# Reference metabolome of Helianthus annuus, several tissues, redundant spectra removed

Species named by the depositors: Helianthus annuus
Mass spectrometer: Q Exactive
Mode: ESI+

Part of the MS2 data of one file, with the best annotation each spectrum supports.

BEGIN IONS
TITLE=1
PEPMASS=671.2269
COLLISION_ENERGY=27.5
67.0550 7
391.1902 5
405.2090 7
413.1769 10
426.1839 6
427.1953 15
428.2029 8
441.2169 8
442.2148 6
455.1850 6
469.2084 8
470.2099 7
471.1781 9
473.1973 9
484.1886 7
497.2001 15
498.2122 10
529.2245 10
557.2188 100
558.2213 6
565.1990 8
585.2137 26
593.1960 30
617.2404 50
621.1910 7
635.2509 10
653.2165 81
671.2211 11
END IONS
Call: No annotation.

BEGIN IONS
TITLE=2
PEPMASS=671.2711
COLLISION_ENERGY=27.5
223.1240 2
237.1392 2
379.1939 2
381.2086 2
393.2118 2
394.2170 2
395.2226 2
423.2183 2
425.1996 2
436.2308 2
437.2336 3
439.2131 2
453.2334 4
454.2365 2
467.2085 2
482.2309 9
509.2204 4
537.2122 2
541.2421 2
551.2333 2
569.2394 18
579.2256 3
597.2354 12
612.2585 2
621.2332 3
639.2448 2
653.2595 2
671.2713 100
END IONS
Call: No confident match or formula.

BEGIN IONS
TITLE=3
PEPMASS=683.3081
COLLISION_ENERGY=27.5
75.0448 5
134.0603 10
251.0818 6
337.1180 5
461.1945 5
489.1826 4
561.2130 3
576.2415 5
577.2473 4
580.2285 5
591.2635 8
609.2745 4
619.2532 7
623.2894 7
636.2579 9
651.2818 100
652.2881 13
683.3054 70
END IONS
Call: No confident match or formula.

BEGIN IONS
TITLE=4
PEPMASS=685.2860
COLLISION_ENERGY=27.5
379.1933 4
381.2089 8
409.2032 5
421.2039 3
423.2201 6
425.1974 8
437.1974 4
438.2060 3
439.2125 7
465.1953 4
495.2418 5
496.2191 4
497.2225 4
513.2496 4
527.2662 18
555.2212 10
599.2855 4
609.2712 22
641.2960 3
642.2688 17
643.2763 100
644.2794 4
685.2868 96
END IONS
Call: Unknown.

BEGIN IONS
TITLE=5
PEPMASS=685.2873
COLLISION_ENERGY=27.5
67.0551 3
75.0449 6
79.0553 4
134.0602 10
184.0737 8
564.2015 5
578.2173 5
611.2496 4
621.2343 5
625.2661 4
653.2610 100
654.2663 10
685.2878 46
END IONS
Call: No annotation.

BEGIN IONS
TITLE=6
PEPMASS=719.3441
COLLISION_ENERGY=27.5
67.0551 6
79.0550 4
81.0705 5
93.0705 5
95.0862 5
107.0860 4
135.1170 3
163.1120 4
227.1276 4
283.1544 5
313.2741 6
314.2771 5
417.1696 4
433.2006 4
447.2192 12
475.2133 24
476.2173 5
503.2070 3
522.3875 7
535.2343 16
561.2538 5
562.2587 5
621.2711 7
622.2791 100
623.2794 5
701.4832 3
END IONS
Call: Not annotated.

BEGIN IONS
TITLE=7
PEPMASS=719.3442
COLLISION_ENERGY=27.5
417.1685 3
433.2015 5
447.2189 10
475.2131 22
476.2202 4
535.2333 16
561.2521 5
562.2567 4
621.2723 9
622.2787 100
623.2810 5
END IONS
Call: No annotation.

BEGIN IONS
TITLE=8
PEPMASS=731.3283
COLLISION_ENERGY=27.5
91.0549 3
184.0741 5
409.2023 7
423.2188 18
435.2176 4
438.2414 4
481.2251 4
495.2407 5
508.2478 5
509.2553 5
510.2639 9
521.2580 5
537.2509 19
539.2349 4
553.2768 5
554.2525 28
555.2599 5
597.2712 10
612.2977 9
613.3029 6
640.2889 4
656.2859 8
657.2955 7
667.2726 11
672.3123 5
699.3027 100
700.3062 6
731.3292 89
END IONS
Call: No annotation.

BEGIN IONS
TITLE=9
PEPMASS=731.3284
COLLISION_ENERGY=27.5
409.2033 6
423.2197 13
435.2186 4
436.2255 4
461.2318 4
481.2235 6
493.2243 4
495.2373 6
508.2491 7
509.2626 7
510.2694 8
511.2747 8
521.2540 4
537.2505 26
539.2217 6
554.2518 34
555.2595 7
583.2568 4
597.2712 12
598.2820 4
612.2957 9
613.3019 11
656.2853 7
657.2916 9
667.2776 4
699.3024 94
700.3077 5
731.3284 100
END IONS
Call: Unknown.

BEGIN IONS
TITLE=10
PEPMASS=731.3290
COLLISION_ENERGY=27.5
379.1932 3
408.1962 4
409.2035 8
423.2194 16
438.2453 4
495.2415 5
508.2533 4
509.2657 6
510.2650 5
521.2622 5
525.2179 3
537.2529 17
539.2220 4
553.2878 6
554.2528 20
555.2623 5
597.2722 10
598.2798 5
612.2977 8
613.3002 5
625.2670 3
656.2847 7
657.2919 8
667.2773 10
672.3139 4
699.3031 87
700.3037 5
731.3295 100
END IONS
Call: Not annotated.

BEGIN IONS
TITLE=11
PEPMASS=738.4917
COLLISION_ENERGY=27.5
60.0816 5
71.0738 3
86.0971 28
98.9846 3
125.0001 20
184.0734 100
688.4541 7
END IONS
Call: No confident match or formula.

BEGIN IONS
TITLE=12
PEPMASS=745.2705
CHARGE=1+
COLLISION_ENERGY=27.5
122.0365 7
137.0599 100 C8H9O2+
143.0493 4 C10H7O+
151.0392 4
167.0704 10 C9H11O3+
173.0601 4
181.0497 13 C9H9O4+
357.1336 8 C20H21O6+
387.1441 57 C21H23O7+
END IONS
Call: Formula only (level 4): C37H44O16, [M+H]+.

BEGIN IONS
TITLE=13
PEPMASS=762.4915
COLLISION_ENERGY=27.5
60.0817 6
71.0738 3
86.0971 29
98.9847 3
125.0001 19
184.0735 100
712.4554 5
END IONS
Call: No annotation.

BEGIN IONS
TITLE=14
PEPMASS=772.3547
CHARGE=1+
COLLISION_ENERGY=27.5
55.0552 68 C4H7+
67.0551 8 C5H7+
83.0499 100 C5H7O+
91.0548 11 C7H7+
93.0704 8 C7H9+
95.0496 16 C6H7O+
105.0704 11 C8H9+
117.0703 8 C9H9+
121.0654 8 C8H9O+
128.0627 9
129.0701 10 C10H9+
142.0781 9
143.0858 11 C11H11+
157.1015 9 C12H13+
159.0802 8 C11H11O+
167.0857 8 C13H11+
169.1015 9 C13H13+
171.0808 10 C12H11O+
185.0963 14 C13H13O+
197.0958 8 C14H13O+
213.0913 20 C14H13O2+
215.1074 13 C14H15O2+
241.0865 14 C15H13O3+
243.1020 14 C15H15O3+
259.0969 45 C15H15O4+
261.1125 10 C15H17O4+
341.1389 36 C20H21O5+
359.1488 8
END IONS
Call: Likely formula C40H50O14 ([M+NH4]+, ion C40H54NO14+).

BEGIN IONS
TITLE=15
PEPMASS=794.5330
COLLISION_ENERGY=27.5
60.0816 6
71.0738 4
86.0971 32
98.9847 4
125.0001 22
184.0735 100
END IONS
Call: Unknown.

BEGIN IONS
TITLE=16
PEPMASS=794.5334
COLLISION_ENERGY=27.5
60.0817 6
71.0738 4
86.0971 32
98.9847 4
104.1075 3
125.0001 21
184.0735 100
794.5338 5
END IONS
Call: Not annotated.

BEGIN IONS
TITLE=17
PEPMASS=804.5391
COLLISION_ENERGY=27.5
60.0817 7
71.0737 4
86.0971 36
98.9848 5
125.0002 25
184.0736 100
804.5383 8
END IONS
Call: No confident match or formula.

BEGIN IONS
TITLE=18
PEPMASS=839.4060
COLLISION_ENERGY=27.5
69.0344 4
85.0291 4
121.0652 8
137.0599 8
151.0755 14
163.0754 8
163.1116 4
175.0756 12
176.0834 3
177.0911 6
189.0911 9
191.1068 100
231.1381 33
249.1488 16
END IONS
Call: No confident match or formula.

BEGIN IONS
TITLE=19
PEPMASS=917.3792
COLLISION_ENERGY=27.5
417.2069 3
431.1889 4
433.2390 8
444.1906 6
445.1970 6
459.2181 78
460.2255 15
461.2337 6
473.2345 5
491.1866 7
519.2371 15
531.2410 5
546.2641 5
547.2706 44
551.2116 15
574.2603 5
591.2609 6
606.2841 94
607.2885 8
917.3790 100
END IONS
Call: No confident match or formula.

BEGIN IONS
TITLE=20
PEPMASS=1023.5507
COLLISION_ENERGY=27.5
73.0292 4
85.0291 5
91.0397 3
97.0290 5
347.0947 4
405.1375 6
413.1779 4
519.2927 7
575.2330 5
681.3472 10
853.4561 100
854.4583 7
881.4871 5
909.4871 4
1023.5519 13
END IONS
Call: Not annotated.

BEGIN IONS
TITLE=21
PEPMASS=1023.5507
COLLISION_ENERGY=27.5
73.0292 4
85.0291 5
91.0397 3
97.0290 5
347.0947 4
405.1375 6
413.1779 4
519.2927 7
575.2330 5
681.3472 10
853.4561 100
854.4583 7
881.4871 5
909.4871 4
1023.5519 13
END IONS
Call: Unknown.
